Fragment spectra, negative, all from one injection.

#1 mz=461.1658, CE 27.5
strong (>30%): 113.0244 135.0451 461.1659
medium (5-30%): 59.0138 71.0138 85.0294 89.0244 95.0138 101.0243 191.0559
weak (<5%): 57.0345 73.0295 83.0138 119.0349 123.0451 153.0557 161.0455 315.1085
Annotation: C20H30O12, seen as [M-H]-. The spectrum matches Verbasoside, O1C(CO)C(O)C(OC2OC(C)C(O)C(O)C2O)C(O)C1OCCc1ccc(O)c(O)c1 (MSI level 2). No standard was run, so an isomer is possible. Compound class: Organic oxygen compounds > Organooxygen compounds.
Assigned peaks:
57.0345 C3H5O-
59.0138 C2H3O2-
71.0138 C3H3O2-
73.0295 C3H5O2-
83.0138 C4H3O2-
85.0294 C4H5O2-
89.0244 C3H5O3-
95.0138 C5H3O2-
101.0243 C4H5O3-
113.0244 C5H5O3-
119.0349 C4H7O4-
123.0451 C7H7O2-
135.0451 C8H7O2-
153.0557 C8H9O3-
161.0455 C6H9O5-
315.1085 C14H19O8-
461.1659 C20H29O12- precursor

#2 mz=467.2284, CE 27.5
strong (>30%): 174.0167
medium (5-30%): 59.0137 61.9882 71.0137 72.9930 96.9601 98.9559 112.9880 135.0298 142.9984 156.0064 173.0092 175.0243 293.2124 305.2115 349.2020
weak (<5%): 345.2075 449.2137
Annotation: C24H35O9-; most likely C24H36O9 as [M-H]-. No structure assigned.
Assigned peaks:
59.0137 C2H3O2-
71.0137 C3H3O2-
72.9930 C2HO3-
112.9880 C4HO4-
135.0298 C4H7O5-
142.9984 C5H3O5-
173.0092 C6H5O6-
174.0167 C6H6O6-•
175.0243 C6H7O6-
293.2124 C18H29O3-
345.2075 C21H29O4-
349.2020 C20H29O5-

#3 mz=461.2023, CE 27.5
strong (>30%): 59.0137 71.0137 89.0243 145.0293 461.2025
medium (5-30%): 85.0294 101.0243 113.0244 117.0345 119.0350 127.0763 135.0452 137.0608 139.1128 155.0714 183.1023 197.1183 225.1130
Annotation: Ion formula probably C21H33O11-.
Assigned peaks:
59.0137 C2H3O2-
71.0137 C3H3O2-
85.0294 C4H5O2-
89.0243 C3H5O3-
101.0243 C4H5O3-
113.0244 C5H5O3-
117.0345 C8H5O-
119.0350 C4H7O4-
127.0763 C7H11O2-
135.0452 C8H7O2-
137.0608 C8H9O2-
139.1128 C9H15O-
145.0293 C9H5O2-
155.0714 C8H11O3-
183.1023 C10H15O3-
197.1183 C11H17O3-
225.1130 C12H17O4-
461.2025 C21H33O11- precursor

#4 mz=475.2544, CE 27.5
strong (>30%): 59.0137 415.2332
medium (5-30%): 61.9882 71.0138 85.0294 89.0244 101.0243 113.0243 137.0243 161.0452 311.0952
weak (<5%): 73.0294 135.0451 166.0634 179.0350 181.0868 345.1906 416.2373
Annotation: The ion is C23H39O10-.
Assigned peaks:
59.0137 C2H3O2-
71.0138 C3H3O2-
73.0294 C3H5O2-
85.0294 C4H5O2-
89.0244 C3H5O3-
101.0243 C4H5O3-
113.0243 C5H5O3-
135.0451 C8H7O2-
137.0243 C7H5O3-
161.0452 C6H9O5-
181.0868 C10H13O3-

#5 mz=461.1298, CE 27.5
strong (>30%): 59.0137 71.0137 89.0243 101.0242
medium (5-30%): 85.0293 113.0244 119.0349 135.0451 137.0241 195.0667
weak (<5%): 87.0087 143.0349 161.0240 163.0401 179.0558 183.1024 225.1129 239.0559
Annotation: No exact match. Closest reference: Asperulosidic acid, CC(=O)OCC1=CC(O)C2C(C(=O)O)=COC(OC3OC(CO)C(O)C(O)C3O)C12 ([M-H]- 431.1195), shifted by +30.0106 (+CH2O). Formula C19H26O13, [M-H]-. The formula is firmer than the structure.
Assigned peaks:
59.0137 C2H3O2-
71.0137 C3H3O2-
85.0293 C4H5O2-
87.0087 C3H3O3-
89.0243 C3H5O3-
101.0242 C4H5O3-
113.0244 C5H5O3-
119.0349 C4H7O4-
135.0451 C8H7O2-
143.0349 C6H7O4-
179.0558 C6H11O6-
195.0667 C10H11O4-

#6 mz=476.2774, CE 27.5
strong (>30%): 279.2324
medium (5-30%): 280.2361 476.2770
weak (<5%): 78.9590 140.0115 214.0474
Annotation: LPE 18:2, C23H44NO7P, [M-H]-; lysophosphatidylethanolamine by its class-specific fragments.

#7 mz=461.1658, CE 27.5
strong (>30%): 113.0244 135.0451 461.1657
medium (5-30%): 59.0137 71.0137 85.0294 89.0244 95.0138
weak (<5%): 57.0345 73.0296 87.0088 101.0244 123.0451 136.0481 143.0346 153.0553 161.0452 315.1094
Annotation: Neutral formula C20H30O12 ([M-H]-); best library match Verbasoside, SMILES CC1OC(OC2C(O)C(CO)OC(OCCc3ccc(O)c(O)c3)C2O)C(O)C(O)C1O. Stereochemistry is not determined. Belongs to Organic oxygen compounds > Organooxygen compounds.
Assigned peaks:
57.0345 C3H5O-
59.0137 C2H3O2-
71.0137 C3H3O2-
73.0296 C3H5O2-
85.0294 C4H5O2-
87.0088 C3H3O3-
89.0244 C3H5O3-
95.0138 C5H3O2-
101.0244 C4H5O3-
113.0244 C5H5O3-
123.0451 C7H7O2-
135.0451 C8H7O2-
143.0346 C6H7O4-
153.0553 C8H9O3-
161.0452 C6H9O5-
315.1094 C14H19O8-
461.1657 C20H29O12- precursor

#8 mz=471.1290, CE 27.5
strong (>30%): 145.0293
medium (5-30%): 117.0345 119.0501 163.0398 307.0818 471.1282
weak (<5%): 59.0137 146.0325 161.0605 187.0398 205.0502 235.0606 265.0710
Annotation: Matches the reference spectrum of [(4E)-7-acetyloxy-6-hydroxy-2-methyl-10-oxo-2,3,6,7,8,9-hexahydrooxecin-3-yl] (E)-but-2-enoate. Formula C24H24O10, ion [M-H]-, structure O=C(C=Cc1ccc(O)cc1)OCC1OC(OC(=O)C=Cc2ccc(O)cc2)C(O)C(O)C1O. Isomers are not excluded. Compound class: Cinnamic acids and derivatives.
Assigned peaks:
117.0345 C8H5O-
119.0501 C8H7O-
145.0293 C9H5O2-
161.0605 C10H9O2-
163.0398 C9H7O3-
187.0398 C11H7O3-
205.0502 C11H9O4-
471.1282 C24H23O10- precursor

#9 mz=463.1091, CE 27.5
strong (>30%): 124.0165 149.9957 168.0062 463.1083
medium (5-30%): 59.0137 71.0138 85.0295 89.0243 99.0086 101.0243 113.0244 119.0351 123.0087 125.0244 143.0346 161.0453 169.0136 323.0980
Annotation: C18H23O14-; most likely C18H24O14 as [M-H]-. No structure assigned. Likely class: Benzene and substituted derivatives.
Assigned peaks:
59.0137 C2H3O2-
71.0138 C3H3O2-
85.0295 C4H5O2-
89.0243 C3H5O3-
99.0086 C4H3O3-
101.0243 C4H5O3-
113.0244 C5H5O3-
119.0351 C4H7O4-
124.0165 C6H4O3-•
125.0244 C6H5O3-
143.0346 C6H7O4-
161.0453 C6H9O5-
168.0062 C7H4O5-•
463.1083 C18H23O14- precursor

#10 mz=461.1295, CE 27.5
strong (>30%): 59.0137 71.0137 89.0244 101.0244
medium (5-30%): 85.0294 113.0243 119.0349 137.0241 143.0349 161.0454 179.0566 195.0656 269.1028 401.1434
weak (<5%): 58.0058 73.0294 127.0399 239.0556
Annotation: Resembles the [M-H]- spectrum of Orcinol gentiobioside (Cc1cc(O)cc(OC2OC(COC3OC(CO)C(O)C(O)C3O)C(O)C(O)C2O)c1, m/z 447.1508); the precursor differs by +O -H2. So [M-H]- of C19H26O13. The scaffold is a hypothesis.
Assigned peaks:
59.0137 C2H3O2-
71.0137 C3H3O2-
73.0294 C3H5O2-
85.0294 C4H5O2-
89.0244 C3H5O3-
101.0244 C4H5O3-
113.0243 C5H5O3-
119.0349 C4H7O4-
137.0241 C7H5O3-
143.0349 C6H7O4-
161.0454 C6H9O5-
179.0566 C6H11O6-

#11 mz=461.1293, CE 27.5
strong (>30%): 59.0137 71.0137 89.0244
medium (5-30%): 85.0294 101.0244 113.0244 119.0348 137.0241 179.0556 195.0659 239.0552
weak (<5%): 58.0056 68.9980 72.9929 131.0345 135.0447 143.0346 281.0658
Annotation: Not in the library, but it fragments like Asperulosidic acid (CC(=O)OCC1=CC(O)C2C(C(=O)O)=COC(OC3OC(CO)C(O)C(O)C3O)C12) offset by +30.0106 = +CH2O. That gives C19H26O13 ([M-H]-). The link is tentative.
Assigned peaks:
59.0137 C2H3O2-
71.0137 C3H3O2-
72.9929 C2HO3-
85.0294 C4H5O2-
89.0244 C3H5O3-
101.0244 C4H5O3-
113.0244 C5H5O3-
119.0348 C4H7O4-
131.0345 C5H7O4-
135.0447 C8H7O2-
143.0346 C6H7O4-
179.0556 C6H11O6-
195.0659 C10H11O4-

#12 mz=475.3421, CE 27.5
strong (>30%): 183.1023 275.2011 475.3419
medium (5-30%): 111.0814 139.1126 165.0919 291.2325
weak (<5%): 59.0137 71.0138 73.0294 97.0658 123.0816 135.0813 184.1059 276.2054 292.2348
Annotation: The ion is C29H47O5-.
Assigned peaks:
71.0138 C3H3O2-
73.0294 C3H5O2-
97.0658 C6H9O-
111.0814 C7H11O-
135.0813 C9H11O-
139.1126 C9H15O-
165.0919 C10H13O2-
183.1023 C10H15O3-
475.3419 C29H47O5- precursor

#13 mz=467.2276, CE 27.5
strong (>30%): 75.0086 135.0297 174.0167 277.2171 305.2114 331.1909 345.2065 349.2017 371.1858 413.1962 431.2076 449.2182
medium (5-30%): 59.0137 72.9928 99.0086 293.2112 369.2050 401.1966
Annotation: The ion is C24H35O9-.
Assigned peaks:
59.0137 C2H3O2-
72.9928 C2HO3-
75.0086 C2H3O3-
99.0086 C4H3O3-
135.0297 C4H7O5-
174.0167 C6H6O6-•
277.2171 C18H29O2-
349.2017 C20H29O5-
401.1966 C23H29O6- (CH6O3 lost)
431.2076 C24H31O7- (2 H2O lost)
449.2182 C24H33O8- (H2O lost)

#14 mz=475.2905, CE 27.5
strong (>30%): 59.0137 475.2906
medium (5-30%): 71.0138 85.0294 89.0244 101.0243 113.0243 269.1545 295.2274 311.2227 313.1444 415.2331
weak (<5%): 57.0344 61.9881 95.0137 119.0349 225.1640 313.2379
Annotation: C24H43O9-; most likely C24H44O9 as [M-H]-. No structure assigned. Likely class: Fatty Acyls.
Ranked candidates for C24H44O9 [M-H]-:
0.11 CCCCCC(OC1OC(CO)C(O)C(O)C1O)C(O)CC=CCCCCCCCC(=O)O (in silico)
0.89 none of these
Assigned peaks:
57.0344 C3H5O-
59.0137 C2H3O2-
71.0138 C3H3O2-
85.0294 C4H5O2-
89.0244 C3H5O3-
95.0137 C5H3O2-
101.0243 C4H5O3-
113.0243 C5H5O3-
119.0349 C4H7O4-
311.2227 C18H31O4-
475.2906 C24H43O9- precursor

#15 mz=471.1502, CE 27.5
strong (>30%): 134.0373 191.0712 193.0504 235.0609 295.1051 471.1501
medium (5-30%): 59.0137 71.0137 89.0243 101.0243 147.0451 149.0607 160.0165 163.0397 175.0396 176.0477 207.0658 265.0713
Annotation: C21H27O12-; most likely C21H28O12 as [M-H]-. No structure assigned.
Assigned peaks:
59.0137 C2H3O2-
71.0137 C3H3O2-
89.0243 C3H5O3-
101.0243 C4H5O3-
134.0373 C8H6O2-•
147.0451 C9H7O2-
149.0607 C9H9O2-
163.0397 C9H7O3-
175.0396 C10H7O3-
176.0477 C10H8O3-•
191.0712 C11H11O3-
193.0504 C10H9O4-
235.0609 C12H11O5-
295.1051 C11H19O9-
471.1501 C21H27O12- precursor

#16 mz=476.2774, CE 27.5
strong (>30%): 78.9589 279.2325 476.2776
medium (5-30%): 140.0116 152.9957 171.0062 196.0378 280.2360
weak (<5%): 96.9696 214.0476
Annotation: Lipid: LPE 18:2 (C23H44NO7P, [M-H]-). The chain is known only by its carbons and double bonds.
Assigned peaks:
78.9589 O3P-
140.0116 C2H7NO4P-
152.9957 C3H6O5P-
171.0062 C3H8O6P-
196.0378 C5H11NO5P-
476.2776 C23H43NO7P- precursor

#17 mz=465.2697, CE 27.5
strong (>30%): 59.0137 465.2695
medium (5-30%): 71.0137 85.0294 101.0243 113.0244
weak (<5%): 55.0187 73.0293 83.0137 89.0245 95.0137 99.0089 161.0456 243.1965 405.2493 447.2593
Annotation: C22H41O10-; most likely C22H42O10 as [M-H]-. No structure assigned.
Assigned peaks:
59.0137 C2H3O2-
71.0137 C3H3O2-
73.0293 C3H5O2-
83.0137 C4H3O2-
85.0294 C4H5O2-
101.0243 C4H5O3-
113.0244 C5H5O3-
405.2493 C20H37O8- (C2H4O2 lost)
465.2695 C22H41O10- precursor

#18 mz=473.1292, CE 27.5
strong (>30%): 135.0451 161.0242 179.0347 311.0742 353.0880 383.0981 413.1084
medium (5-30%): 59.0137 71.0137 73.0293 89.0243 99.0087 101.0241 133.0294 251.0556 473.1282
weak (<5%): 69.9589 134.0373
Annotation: The ion is C20H25O13-. Likely class: Cinnamic acids and derivatives.
Assigned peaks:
59.0137 C2H3O2-
71.0137 C3H3O2-
73.0293 C3H5O2-
89.0243 C3H5O3-
99.0087 C4H3O3-
101.0241 C4H5O3-
133.0294 C8H5O2-
135.0451 C8H7O2-
161.0242 C9H5O3-
179.0347 C9H7O4-
353.0880 C16H17O9-
383.0981 C17H19O10- (C3H6O3 lost)
473.1282 C20H25O13- precursor

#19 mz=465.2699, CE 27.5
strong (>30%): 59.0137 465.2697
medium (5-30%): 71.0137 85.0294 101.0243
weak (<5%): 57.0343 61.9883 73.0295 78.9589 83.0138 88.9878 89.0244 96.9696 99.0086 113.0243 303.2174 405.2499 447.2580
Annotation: C22H41O10-; most likely C22H42O10 as [M-H]-. No structure assigned.
Assigned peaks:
59.0137 C2H3O2-
71.0137 C3H3O2-
73.0295 C3H5O2-
83.0138 C4H3O2-
85.0294 C4H5O2-
89.0244 C3H5O3-
99.0086 C4H3O3-
101.0243 C4H5O3-
113.0243 C5H5O3-
303.2174 C16H31O5-
405.2499 C20H37O8- (C2H4O2 lost)
465.2697 C22H41O10- precursor

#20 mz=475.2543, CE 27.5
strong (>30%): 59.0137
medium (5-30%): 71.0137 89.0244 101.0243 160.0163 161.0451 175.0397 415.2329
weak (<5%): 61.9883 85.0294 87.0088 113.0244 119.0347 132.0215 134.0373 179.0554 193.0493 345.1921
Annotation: The ion is C23H39O10-.
Assigned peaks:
59.0137 C2H3O2-
71.0137 C3H3O2-
89.0244 C3H5O3-
101.0243 C4H5O3-
113.0244 C5H5O3-
161.0451 C6H9O5-
175.0397 C10H7O3-

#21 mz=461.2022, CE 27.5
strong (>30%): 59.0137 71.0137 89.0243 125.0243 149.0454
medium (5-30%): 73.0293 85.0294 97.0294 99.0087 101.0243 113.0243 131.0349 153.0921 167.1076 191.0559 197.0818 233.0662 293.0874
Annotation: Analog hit: osmanthuside H | OCC1(O)COC(OCC2OC(OCCc3ccc(O)cc3)C(O)C(O)C2O)C1O | [M-H]- | delta +30.0470 | +C2H6. Ion C21H33O11-, neutral C21H34O11. The link is tentative.
Assigned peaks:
59.0137 C2H3O2-
71.0137 C3H3O2-
73.0293 C3H5O2-
85.0294 C4H5O2-
89.0243 C3H5O3-
97.0294 C5H5O2-
99.0087 C4H3O3-
101.0243 C4H5O3-
113.0243 C5H5O3-
125.0243 C6H5O3-
131.0349 C5H7O4-
149.0454 C5H9O5-
167.1076 C10H15O2-
191.0559 C7H11O6-

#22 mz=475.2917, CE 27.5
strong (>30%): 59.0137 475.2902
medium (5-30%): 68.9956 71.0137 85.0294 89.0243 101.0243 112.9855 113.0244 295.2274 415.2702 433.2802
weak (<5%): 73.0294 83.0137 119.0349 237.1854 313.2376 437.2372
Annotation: C24H43O9-; most likely C24H44O9 as [M-H]-. No structure assigned. Likely class: Fatty Acyls.
Ranked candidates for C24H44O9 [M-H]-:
0.11 CCCCCC(OC1OC(CO)C(O)C(O)C1O)C(O)CC=CCCCCCCCC(=O)O (in silico)
0.89 none of these
Assigned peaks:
59.0137 C2H3O2-
71.0137 C3H3O2-
85.0294 C4H5O2-
89.0243 C3H5O3-
101.0243 C4H5O3-
113.0244 C5H5O3-
119.0349 C4H7O4-
415.2702 C22H39O7- (C2H4O2 lost)
475.2902 C24H43O9- precursor

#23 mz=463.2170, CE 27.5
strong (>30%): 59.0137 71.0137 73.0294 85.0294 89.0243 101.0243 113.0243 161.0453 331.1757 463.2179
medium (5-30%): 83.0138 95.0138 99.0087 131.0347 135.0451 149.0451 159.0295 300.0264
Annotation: C21H35O11-; most likely C21H36O11 as [M-H]-. No structure assigned. Likely class: Prenol lipids.
Assigned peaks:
59.0137 C2H3O2-
71.0137 C3H3O2-
73.0294 C3H5O2-
83.0138 C4H3O2-
85.0294 C4H5O2-
89.0243 C3H5O3-
95.0138 C5H3O2-
99.0087 C4H3O3-
101.0243 C4H5O3-
113.0243 C5H5O3-
131.0347 C5H7O4-
135.0451 C8H7O2-
149.0451 C5H9O5-
159.0295 C6H7O5-
161.0453 C6H9O5-
463.2179 C21H35O11- precursor

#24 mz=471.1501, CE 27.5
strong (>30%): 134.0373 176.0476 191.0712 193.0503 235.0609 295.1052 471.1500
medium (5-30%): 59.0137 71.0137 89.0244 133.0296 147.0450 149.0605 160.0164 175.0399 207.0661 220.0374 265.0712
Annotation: C21H27O12-; most likely C21H28O12 as [M-H]-. No structure assigned.
Assigned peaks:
59.0137 C2H3O2-
71.0137 C3H3O2-
89.0244 C3H5O3-
133.0296 C8H5O2-
134.0373 C8H6O2-•
147.0450 C9H7O2-
149.0605 C9H9O2-
175.0399 C10H7O3-
176.0476 C10H8O3-•
191.0712 C11H11O3-
193.0503 C10H9O4-
207.0661 C11H11O4-
235.0609 C12H11O5-
295.1052 C11H19O9-
471.1500 C21H27O12- precursor

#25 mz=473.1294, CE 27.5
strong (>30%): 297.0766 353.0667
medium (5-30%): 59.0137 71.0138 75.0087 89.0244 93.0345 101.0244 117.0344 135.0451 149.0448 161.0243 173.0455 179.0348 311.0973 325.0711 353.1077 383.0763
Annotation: Ion formula probably C20H25O13-.
Assigned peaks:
59.0137 C2H3O2-
71.0138 C3H3O2-
75.0087 C2H3O3-
89.0244 C3H5O3-
93.0345 C6H5O-
101.0244 C4H5O3-
117.0344 C8H5O-
135.0451 C8H7O2-
161.0243 C9H5O3-
173.0455 C7H9O5-
179.0348 C9H7O4-
297.0766 C17H13O5-
353.0667 C19H13O7-

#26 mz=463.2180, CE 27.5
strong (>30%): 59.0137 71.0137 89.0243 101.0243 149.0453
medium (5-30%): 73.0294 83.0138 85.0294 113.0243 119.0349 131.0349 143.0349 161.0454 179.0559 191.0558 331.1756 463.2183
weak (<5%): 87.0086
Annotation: C21H35O11-; most likely C21H36O11 as [M-H]-. No structure assigned. Likely class: Prenol lipids.
Assigned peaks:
59.0137 C2H3O2-
71.0137 C3H3O2-
73.0294 C3H5O2-
83.0138 C4H3O2-
85.0294 C4H5O2-
87.0086 C3H3O3-
89.0243 C3H5O3-
101.0243 C4H5O3-
113.0243 C5H5O3-
119.0349 C4H7O4-
131.0349 C5H7O4-
143.0349 C6H7O4-
149.0453 C5H9O5-
161.0454 C6H9O5-
179.0559 C6H11O6-
191.0558 C7H11O6-
463.2183 C21H35O11- precursor

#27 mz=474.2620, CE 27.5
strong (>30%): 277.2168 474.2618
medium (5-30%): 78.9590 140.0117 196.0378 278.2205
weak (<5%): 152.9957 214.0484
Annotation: [M-H]- of LPE 18:3, C23H42NO7P (rule-based lipid annotation).
Assigned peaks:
78.9590 O3P-
140.0117 C2H7NO4P-
196.0378 C5H11NO5P-
474.2618 C23H41NO7P- precursor

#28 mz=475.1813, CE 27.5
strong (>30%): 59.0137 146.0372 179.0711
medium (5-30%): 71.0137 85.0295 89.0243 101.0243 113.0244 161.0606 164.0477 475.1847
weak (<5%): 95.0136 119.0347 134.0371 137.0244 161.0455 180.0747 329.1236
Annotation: The ion is C21H31O12-.
Ranked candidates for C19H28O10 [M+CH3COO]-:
0.24 COc1cc(C=CCO)ccc1OC(CO)COC1OC(CO)C(O)C(O)C1O
0.04 COc1cc(C=CCOC(CO)COC2OC(CO)C(O)C(O)C2O)ccc1O
0.72 none of these
Assigned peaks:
59.0137 C2H3O2-
71.0137 C3H3O2-
85.0295 C4H5O2-
89.0243 C3H5O3-
101.0243 C4H5O3-
113.0244 C5H5O3-
146.0372 C9H6O2-•
161.0455 C6H9O5-
161.0606 C10H9O2-
164.0477 C9H8O3-•
179.0711 C10H11O3-
475.1847 C21H31O12- precursor

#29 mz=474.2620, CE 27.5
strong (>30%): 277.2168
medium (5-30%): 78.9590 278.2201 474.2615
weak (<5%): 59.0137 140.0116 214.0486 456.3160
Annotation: LPE 18:3, C23H42NO7P, [M-H]-; lysophosphatidylethanolamine by its class-specific fragments. Double-bond position and branching are not determined.
Assigned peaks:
78.9590 O3P-
474.2615 C23H41NO7P- precursor

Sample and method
Species named by the depositors: Osmanthus fragrans
Mass spectrometer: Q Exactive
Title: Reference metabolome of Osmanthus fragrans, several tissues, redundant spectra removed
